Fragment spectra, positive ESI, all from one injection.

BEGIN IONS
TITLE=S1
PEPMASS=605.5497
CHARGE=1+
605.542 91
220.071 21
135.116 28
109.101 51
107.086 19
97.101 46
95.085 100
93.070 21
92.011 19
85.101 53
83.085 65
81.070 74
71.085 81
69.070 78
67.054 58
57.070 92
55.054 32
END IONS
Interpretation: No annotation. Observed at 27.8 min. Collision energy 30.

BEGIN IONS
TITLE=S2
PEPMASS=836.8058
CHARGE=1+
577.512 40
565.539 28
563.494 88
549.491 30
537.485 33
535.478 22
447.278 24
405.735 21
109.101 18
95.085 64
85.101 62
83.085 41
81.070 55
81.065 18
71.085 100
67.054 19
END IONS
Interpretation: Likely formula C53H102O5 ([M+NH4]+, ion C53H106NO5+). Likely class: Glycerolipids. Observed at 27.8 min. Collision energy 30.
Assigned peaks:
- 67.054 C5H7+
- 71.085 C5H11+
- 81.070 C6H9+
- 83.085 C6H11+
- 85.101 C6H13+
- 95.085 C7H11+
- 109.101 C8H13+
- 537.485 C34H65O4+

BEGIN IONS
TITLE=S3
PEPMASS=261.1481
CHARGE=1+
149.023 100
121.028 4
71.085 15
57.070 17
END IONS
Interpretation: Ion formula C16H21O3+; adduct and structure open. Likely class: Benzene and substituted derivatives. Observed at 27.8 min. Collision energy 30.
Assigned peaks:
- 57.070 C4H9+
- 71.085 C5H11+
- 149.023 C8H5O3+

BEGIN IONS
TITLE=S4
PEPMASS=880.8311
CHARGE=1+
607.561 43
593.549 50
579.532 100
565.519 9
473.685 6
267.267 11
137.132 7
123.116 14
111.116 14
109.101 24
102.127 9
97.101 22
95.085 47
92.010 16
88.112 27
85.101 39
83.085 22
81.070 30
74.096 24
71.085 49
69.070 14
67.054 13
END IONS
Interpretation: Ion formula C55H110NO6+; adduct and structure open. Likely class: Glycerolipids. Observed at 27.8 min. Collision energy 30.
Assigned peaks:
- 67.054 C5H7+
- 69.070 C5H9+
- 71.085 C5H11+
- 81.070 C6H9+
- 83.085 C6H11+
- 85.101 C6H13+
- 95.085 C7H11+
- 97.101 C7H13+
- 109.101 C8H13+
- 111.116 C8H15+
- 123.116 C9H15+
- 137.132 C10H17+
- 267.267 C18H35O+
- 565.519 C36H69O4+
- 579.532 C37H71O4+
- 593.549 C38H73O4+

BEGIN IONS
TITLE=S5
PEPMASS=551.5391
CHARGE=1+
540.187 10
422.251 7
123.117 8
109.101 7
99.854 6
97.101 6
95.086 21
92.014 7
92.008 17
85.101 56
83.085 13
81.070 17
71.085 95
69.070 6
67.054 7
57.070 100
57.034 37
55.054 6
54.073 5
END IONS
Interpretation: Formula only (level 4): C36H70O3, [M+H]+. Observed at 27.8 min. Collision energy 30.
Assigned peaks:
- 55.054 C4H7+
- 57.034 C3H5O+
- 57.070 C4H9+
- 67.054 C5H7+
- 69.070 C5H9+
- 71.085 C5H11+
- 81.070 C6H9+
- 83.085 C6H11+
- 85.101 C6H13+
- 95.086 C7H11+
- 97.101 C7H13+
- 109.101 C8H13+
- 123.117 C9H15+

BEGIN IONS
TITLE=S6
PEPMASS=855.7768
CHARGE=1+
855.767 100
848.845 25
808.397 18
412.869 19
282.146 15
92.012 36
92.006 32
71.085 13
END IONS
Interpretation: Unknown. Observed at 27.8 min. Collision energy 30.

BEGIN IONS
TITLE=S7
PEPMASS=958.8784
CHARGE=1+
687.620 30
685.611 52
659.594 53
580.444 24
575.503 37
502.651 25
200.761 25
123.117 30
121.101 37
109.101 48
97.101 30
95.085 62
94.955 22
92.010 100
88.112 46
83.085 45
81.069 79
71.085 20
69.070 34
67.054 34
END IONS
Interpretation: Ion formula C61H116NO6+; adduct and structure open. Likely class: Glycerolipids. Observed at 27.8 min. Collision energy 30.
Assigned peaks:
- 67.054 C5H7+
- 69.070 C5H9+
- 71.085 C5H11+
- 81.069 C6H9+
- 83.085 C6H11+
- 95.085 C7H11+
- 97.101 C7H13+
- 109.101 C8H13+
- 121.101 C9H13+
- 123.117 C9H15+
- 575.503 C37H67O4+
- 659.594 C43H79O4+
- 685.611 C45H81O4+

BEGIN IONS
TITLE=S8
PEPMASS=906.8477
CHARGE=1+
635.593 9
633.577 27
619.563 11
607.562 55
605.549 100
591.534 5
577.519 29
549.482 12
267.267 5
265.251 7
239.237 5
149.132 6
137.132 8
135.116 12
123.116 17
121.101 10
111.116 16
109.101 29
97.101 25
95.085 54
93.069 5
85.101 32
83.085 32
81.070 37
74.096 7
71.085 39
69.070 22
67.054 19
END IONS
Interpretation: Lipid: TG 54:1 (C57H108O6, [M+NH4]+). Observed at 27.9 min. Collision energy 30.
Assigned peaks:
- 67.054 C5H7+
- 69.070 C5H9+
- 71.085 C5H11+
- 74.096 C4H12N+
- 81.070 C6H9+
- 83.085 C6H11+
- 85.101 C6H13+
- 93.069 C7H9+
- 95.085 C7H11+
- 97.101 C7H13+
- 109.101 C8H13+
- 111.116 C8H15+
- 121.101 C9H13+
- 123.116 C9H15+
- 135.116 C10H15+
- 137.132 C10H17+
- 149.132 C11H17+
- 239.237 C16H31O+
- 265.251 C18H33O+
- 267.267 C18H35O+
- 577.519 C37H69O4+
- 591.534 C38H71O4+
- 605.549 C39H73O4+
- 607.562 C39H75O4+
- 619.563 C40H75O4+

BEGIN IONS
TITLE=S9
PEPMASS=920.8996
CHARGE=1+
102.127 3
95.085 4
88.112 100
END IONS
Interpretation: No confident match or formula. Observed at 27.9 min. Collision energy 30.

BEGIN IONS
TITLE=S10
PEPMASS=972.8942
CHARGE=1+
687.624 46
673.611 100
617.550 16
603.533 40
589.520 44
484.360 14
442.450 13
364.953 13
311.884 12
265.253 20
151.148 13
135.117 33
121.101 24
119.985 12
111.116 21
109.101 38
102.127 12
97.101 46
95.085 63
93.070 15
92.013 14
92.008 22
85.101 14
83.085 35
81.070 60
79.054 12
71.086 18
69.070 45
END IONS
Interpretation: Best ion formula, uncertain: C62H118NO6+. Observed at 27.9 min. Collision energy 30.
Assigned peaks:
- 69.070 C5H9+
- 71.086 C5H11+
- 79.054 C6H7+
- 81.070 C6H9+
- 83.085 C6H11+
- 85.101 C6H13+
- 93.070 C7H9+
- 95.085 C7H11+
- 97.101 C7H13+
- 109.101 C8H13+
- 111.116 C8H15+
- 121.101 C9H13+
- 135.117 C10H15+
- 151.148 C11H19+
- 603.533 C39H71O4+
- 617.550 C40H73O4+
- 673.611 C44H81O4+

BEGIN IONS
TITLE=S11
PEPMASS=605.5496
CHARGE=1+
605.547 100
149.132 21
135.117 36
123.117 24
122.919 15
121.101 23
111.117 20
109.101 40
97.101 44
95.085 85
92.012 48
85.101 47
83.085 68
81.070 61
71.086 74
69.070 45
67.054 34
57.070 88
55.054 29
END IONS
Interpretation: Ion formula C39H73O4+; adduct and structure open. Likely class: Glycerolipids. May be an in-source fragment of S8. Observed at 27.9 min. Collision energy 30.
Assigned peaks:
- 55.054 C4H7+
- 57.070 C4H9+
- 67.054 C5H7+
- 69.070 C5H9+
- 71.086 C5H11+
- 81.070 C6H9+
- 83.085 C6H11+
- 85.101 C6H13+
- 95.085 C7H11+
- 97.101 C7H13+
- 109.101 C8H13+
- 111.117 C8H15+
- 121.101 C9H13+
- 123.117 C9H15+
- 135.117 C10H15+
- 149.132 C11H17+
- 605.547 precursor

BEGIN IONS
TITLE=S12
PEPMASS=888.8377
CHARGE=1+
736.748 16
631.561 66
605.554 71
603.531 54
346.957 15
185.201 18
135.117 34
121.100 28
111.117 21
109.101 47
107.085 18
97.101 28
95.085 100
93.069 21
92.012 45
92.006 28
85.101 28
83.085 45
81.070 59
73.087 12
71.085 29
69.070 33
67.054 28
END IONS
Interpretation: Ion formula C57H110NO5+; adduct and structure open. Likely class: Glycerolipids. Observed at 27.9 min. Collision energy 30.
Assigned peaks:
- 67.054 C5H7+
- 69.070 C5H9+
- 71.085 C5H11+
- 81.070 C6H9+
- 83.085 C6H11+
- 85.101 C6H13+
- 93.069 C7H9+
- 95.085 C7H11+
- 97.101 C7H13+
- 107.085 C8H11+
- 109.101 C8H13+
- 111.117 C8H15+
- 121.100 C9H13+
- 135.117 C10H15+

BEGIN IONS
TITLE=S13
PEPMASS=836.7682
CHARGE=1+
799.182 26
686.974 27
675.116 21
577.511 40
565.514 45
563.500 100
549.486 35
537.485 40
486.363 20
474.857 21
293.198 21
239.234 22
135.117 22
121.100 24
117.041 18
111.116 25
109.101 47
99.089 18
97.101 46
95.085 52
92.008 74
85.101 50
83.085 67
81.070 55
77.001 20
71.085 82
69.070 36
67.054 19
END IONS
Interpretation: Ion formula C52H102NO6+; adduct and structure open. Likely class: Glycerolipids. Observed at 27.9 min. Collision energy 30.
Assigned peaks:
- 67.054 C5H7+
- 69.070 C5H9+
- 71.085 C5H11+
- 81.070 C6H9+
- 83.085 C6H11+
- 85.101 C6H13+
- 95.085 C7H11+
- 97.101 C7H13+
- 109.101 C8H13+
- 111.116 C8H15+
- 121.100 C9H13+
- 135.117 C10H15+
- 293.198 C17H27NO3+•
- 537.485 C34H65O4+
- 549.486 C35H65O4+
- 563.500 C36H67O4+

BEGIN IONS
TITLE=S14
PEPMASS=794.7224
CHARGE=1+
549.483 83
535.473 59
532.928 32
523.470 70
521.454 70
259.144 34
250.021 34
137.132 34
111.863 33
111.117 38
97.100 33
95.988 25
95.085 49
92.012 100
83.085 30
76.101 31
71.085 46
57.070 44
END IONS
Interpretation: Lipid: TG 46:1 (C49H92O6, [M+NH4]+). Observed at 27.9 min. Collision energy 30.
Assigned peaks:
- 57.070 C4H9+
- 71.085 C5H11+
- 83.085 C6H11+
- 95.085 C7H11+
- 97.100 C7H13+
- 111.117 C8H15+
- 137.132 C10H17+
- 521.454 C33H61O4+
- 523.470 C33H63O4+

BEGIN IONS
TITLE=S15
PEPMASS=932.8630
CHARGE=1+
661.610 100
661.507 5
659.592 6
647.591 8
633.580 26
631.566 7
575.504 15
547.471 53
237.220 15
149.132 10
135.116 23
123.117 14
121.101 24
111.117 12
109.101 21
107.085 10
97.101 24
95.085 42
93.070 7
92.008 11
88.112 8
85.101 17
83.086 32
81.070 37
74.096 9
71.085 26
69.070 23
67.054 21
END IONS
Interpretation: [M+NH4]+ of TG 56:2, C59H110O6 (rule-based lipid annotation). Observed at 27.9 min. Collision energy 30.
Assigned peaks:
- 67.054 C5H7+
- 69.070 C5H9+
- 71.085 C5H11+
- 74.096 C4H12N+
- 81.070 C6H9+
- 83.086 C6H11+
- 85.101 C6H13+
- 88.112 C5H14N+
- 93.070 C7H9+
- 95.085 C7H11+
- 97.101 C7H13+
- 107.085 C8H11+
- 109.101 C8H13+
- 111.117 C8H15+
- 121.101 C9H13+
- 123.117 C9H15+
- 135.116 C10H15+
- 149.132 C11H17+
- 237.220 C16H29O+
- 547.471 C35H63O4+
- 631.566 C41H75O4+
- 633.580 C41H77O4+
- 661.610 C43H81O4+

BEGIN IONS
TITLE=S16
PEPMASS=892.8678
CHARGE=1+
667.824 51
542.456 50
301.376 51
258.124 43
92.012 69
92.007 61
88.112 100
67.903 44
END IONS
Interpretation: Unknown. Observed at 27.9 min. Collision energy 30.

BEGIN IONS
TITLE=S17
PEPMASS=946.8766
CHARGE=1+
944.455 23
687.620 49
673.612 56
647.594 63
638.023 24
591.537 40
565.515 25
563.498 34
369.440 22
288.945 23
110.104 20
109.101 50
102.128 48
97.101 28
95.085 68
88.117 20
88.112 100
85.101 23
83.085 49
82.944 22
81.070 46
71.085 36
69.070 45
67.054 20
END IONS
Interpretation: Ion formula C60H116NO6+; adduct and structure open. Likely class: Glycerolipids. Observed at 27.9 min. Collision energy 30.
Assigned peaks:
- 67.054 C5H7+
- 69.070 C5H9+
- 71.085 C5H11+
- 81.070 C6H9+
- 83.085 C6H11+
- 85.101 C6H13+
- 95.085 C7H11+
- 97.101 C7H13+
- 109.101 C8H13+
- 647.594 C42H79O4+
- 673.612 C44H81O4+

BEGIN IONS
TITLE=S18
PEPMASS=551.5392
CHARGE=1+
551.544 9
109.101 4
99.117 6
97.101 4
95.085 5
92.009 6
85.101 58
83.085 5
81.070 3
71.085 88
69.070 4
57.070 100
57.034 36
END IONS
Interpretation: The ion is best explained as C36H71O3+. Observed at 27.9 min. Collision energy 30.
Assigned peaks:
- 57.034 C3H5O+
- 57.070 C4H9+
- 71.085 C5H11+
- 83.085 C6H11+
- 85.101 C6H13+
- 95.085 C7H11+
- 99.117 C7H15+
- 551.544 precursor

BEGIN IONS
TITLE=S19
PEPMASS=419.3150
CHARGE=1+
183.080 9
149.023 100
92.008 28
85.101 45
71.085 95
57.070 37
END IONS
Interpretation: Ion formula C26H43O4+; adduct and structure open. Likely class: Benzene and substituted derivatives. Observed at 28.0 min. Collision energy 30.
Assigned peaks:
- 57.070 C4H9+
- 71.085 C5H11+
- 85.101 C6H13+
- 149.023 C8H5O3+
- 183.080 C13H11O+

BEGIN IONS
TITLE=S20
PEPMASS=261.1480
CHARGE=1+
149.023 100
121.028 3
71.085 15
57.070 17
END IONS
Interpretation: Ion formula C16H21O3+; adduct and structure open. Likely class: Benzene and substituted derivatives. Observed at 28.0 min. Collision energy 30.
Assigned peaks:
- 57.070 C4H9+
- 71.085 C5H11+
- 149.023 C8H5O3+

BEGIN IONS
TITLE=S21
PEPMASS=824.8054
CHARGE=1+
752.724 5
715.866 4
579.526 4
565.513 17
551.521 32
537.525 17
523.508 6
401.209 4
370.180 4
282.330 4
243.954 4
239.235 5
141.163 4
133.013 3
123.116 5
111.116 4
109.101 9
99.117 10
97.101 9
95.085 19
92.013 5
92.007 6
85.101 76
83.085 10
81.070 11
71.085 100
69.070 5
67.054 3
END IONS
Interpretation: Likely formula C52H102O5 ([M+NH4]+, ion C52H106NO5+). Likely class: Glycerolipids. Observed at 28.0 min. Collision energy 30.
Assigned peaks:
- 69.070 C5H9+
- 71.085 C5H11+
- 81.070 C6H9+
- 83.085 C6H11+
- 85.101 C6H13+
- 95.085 C7H11+
- 97.101 C7H13+
- 99.117 C7H15+
- 109.101 C8H13+
- 123.116 C9H15+
- 523.508 C34H67O3+
- 537.525 C35H69O3+

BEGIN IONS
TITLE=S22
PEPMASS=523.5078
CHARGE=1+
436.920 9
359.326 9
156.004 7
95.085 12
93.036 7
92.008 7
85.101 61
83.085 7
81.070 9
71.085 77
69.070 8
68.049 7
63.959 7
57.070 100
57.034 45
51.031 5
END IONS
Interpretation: Best ion formula, uncertain: C34H67O3+. Observed at 28.0 min. Collision energy 30.
Assigned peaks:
- 57.034 C3H5O+
- 57.070 C4H9+
- 69.070 C5H9+
- 71.085 C5H11+
- 81.070 C6H9+
- 83.085 C6H11+
- 85.101 C6H13+
- 95.085 C7H11+

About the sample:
Source: Mus musculus
Mass spectrometer: Thermo Q Exactive Orbitrap
This injection: strain: 3T3-L1; material: differentiated adipocytes (cultured cells); genotype: wild type; treatment: odd-chain fatty acid mix (FA 15:0, FA 17:0); dose: 100 uM; time: 96 h
Data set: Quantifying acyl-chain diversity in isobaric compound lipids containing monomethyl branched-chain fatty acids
